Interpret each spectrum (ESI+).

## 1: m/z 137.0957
  67.0544|68 "C5H7+ loss of C4H6O"
  69.0701|41 "C5H9+ loss of C4H4O"
  79.0544|21 "C6H7+ loss of C3H6O"
  81.0336|17 "C5H5O+ loss of C4H8"
  81.0697|38 "C6H9+ loss of C3H4O"
  91.0540|23 "C7H7+ loss of C2H6O"
  93.0698|18 "C7H9+ loss of C2H4O"
  95.0487|45 "C6H7O+ loss of C3H6"
  95.0854|22 "C7H11+ loss of C2H2O"
  96.0440|9
  109.0646|14 "C7H9O+ loss of C2H4"
  109.1011|32 "C8H13+ loss of CO"
  122.0360|8
  137.0958|100 "C9H13O+ precursor"
Result: The ion is C9H13O+. (p = 1.00). RT 206 s.

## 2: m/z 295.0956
  107.0489|2 "C7H7O+"
  207.0800|3 "C15H11O+ loss of C3H4O3"
  221.0957|13 "C16H13O+ loss of C2H2O3"
  225.0906|11 "C15H13O2+ loss of C3H2O2"
  239.1059|2
  249.0904|23 "C17H13O2+ loss of CH2O2"
  250.0936|2
  253.0852|9 "C16H13O3+ loss of C2H2O"
  267.1008|49 "C17H15O3+ loss of CO"
  268.1041|4
  277.0851|9 "C18H13O3+ loss of H2O"
  295.0955|100 "C18H15O4+ precursor"
Result: The ion is C18H15O4+. (p = 1.00). RT 204 s.

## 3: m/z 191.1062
  91.0541|14 "C7H7+"
  93.0696|12 "C7H9+ loss of C5H6O2"
  105.0701|5 "C8H9+ loss of C4H6O2"
  107.0489|5 "C7H7O+ loss of C5H8O"
  107.0854|11 "C8H11+ loss of C4H4O2"
  119.0853|6 "C9H11+ loss of C3H4O2"
  121.1010|15 "C9H13+ loss of C3H2O2"
  131.0854|33 "C10H11+ loss of C2H4O2"
  135.1163|10 "C10H15+ loss of C2O2"
  145.1011|33 "C11H13+ loss of CH2O2"
  149.0962|5 "C10H13O+ loss of C2H2O"
  163.1114|67 "C11H15O+ loss of CO"
  173.0959|25 "C12H13O+ loss of H2O"
  191.1060|100 "C12H15O2+ precursor"
Result: The ion is C12H15O2+. (p = 1.00). RT 211 s.

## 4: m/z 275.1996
  67.0545|7 "C5H7+"
  81.0701|8 "C6H9+"
  91.0540|6 "C7H7+"
  95.0855|9 "C7H11+"
  105.0700|23 "C8H9+"
  107.0854|7 "C8H11+"
  109.1013|6 "C8H13+"
  119.0857|18 "C9H11+"
  131.0858|20 "C10H11+"
  133.1014|25 "C10H13+"
  145.1012|18 "C11H13+"
  147.1168|21 "C11H15+"
  159.1164|6 "C12H15+"
  275.1996|100 "C18H27O2+ precursor"
Result: The ion is C18H27O2+. (p = 1.00). RT 205 s.

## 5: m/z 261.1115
  95.0493|21 "C6H7O+"
  113.0595|100 "C6H9O2+"
  120.0805|22
  133.0647|14 "C9H9O+"
  166.0772|38 "C13H10+•"
  173.0598|20 "C11H9O2+ loss of C4H8O2"
  175.0389|39 "C10H7O3+ loss of C5H10O"
  177.0541|16 "C10H9O3+ loss of C5H8O"
  181.1005|25 "C14H13+ loss of CH4O4"
  199.1110|32 "C14H15O+ loss of CH2O3"
  205.0494|22 "C11H9O4+ loss of C4H8"
  225.0907|25 "C15H13O2+ loss of 2 H2O"
  243.1008|62 "C15H15O3+ loss of H2O"
  261.1111|72 "C15H17O4+ precursor"
Result: Level 4: C15H17O4+. RT 209 s.

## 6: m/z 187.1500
  64.8878|4
  81.0698|5 "C6H9+"
  88.0215|32
  91.0540|6 "C7H7+ loss of C7H12"
  95.0846|5 "C7H11+ loss of C7H8"
  102.0117|6
  105.0700|7 "C8H9+ loss of C6H10"
  117.0695|7 "C9H9+ loss of C5H10"
  118.0655|5
  131.0853|27 "C10H11+ loss of C4H8"
  145.1008|69 "C11H13+ loss of C3H6"
  159.1165|26 "C12H15+ loss of C2H4"
  160.0746|5
  187.1480|100 "C14H19+ precursor"
Result: The ion is C14H19+. (p = 0.91). RT 209 s.

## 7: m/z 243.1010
  93.0701|7 "C7H9+"
  95.0856|5 "C7H11+"
  119.0846|5 "C9H11+"
  121.0647|5 "C8H9O+"
  123.8425|5
  165.0700|23 "C13H9+ loss of C2H6O3"
  166.0775|66 "C13H10+•"
  171.1164|10 "C13H15+ loss of C2O3"
  181.1010|47 "C14H13+ loss of CH2O3"
  184.0874|8 "C13H12O+•"
  199.1112|49 "C14H15O+ loss of CO2"
  215.1063|7 "C14H15O2+ loss of CO"
  225.0908|32 "C15H13O2+ loss of H2O"
  243.1024|100 "C15H15O3+ precursor"
Result: The ion is C15H15O3+. (p = 1.00). RT 210 s.

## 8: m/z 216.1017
  91.0541|100 "C7H7+"
  117.0696|18 "C9H9+ loss of C4H5NO2"
  129.0699|18 "C10H9+ loss of C3H5NO2"
  143.0851|8 "C11H11+ loss of C2H3NO2"
  144.0802|8 "C10H10N+ loss of C3H4O2"
  156.0806|25 "C11H10N+ loss of C2H4O2"
  159.1163|6
  170.0970|8 "C12H12N+ loss of CH2O2"
  172.0758|19 "C11H10NO+ loss of C2H4O"
  173.0828|19 "C11H11NO+•"
  174.0913|20 "C11H12NO+ loss of C2H2O"
  198.0908|11 "C13H12NO+ loss of H2O"
  198.1851|7
  216.1017|100 "C13H14NO2+ precursor"
Result: The ion is C13H14NO2+. (p = 0.99). RT 210 s.

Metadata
Sample origin: Mus musculus
Acquired on: Q Exactive
Sample: latitude and longitude as deposited: 42.06 N, 87.67 W; sleep: sleep deprivation; time: pre sleep deprivation; strain: C57BL/6N; extract: methanol-water (1:1); material: stool; method: C18 reverse phase, positive mode, Q Exactive; treatment: BBS (control)
Project: ONR Primary - Stool
